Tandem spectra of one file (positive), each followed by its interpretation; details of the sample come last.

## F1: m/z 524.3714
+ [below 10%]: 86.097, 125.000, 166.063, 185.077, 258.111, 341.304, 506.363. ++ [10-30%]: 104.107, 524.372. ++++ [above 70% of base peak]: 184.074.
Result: Level 3: LPC 18:0 | C26H54NO7P | [M+H]+. Retention time: 464 s.

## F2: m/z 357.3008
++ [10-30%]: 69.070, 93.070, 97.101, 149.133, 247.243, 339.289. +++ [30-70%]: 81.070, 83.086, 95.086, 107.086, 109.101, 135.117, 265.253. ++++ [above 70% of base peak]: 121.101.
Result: [M+H]+ of MG 18:1, C21H40O4; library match, given at the level the spectrum supports. Double-bond position and branching are not determined. Class: monoacylglycerol. Retention time: 523 s.

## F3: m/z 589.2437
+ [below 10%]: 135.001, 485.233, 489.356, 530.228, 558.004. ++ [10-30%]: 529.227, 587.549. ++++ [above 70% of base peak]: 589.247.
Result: No annotation. Retention time: 529 s.

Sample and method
Source given for the study: food metagenome
MS platform: maXis
Preparation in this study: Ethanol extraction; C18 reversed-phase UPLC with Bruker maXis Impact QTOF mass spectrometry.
This injection: material: food; extract: ethanol; method: C18 RP-UPLC, Bruker maXis Impact QTOF
Dataset: ONR - Human Diet - QTOF
Accession: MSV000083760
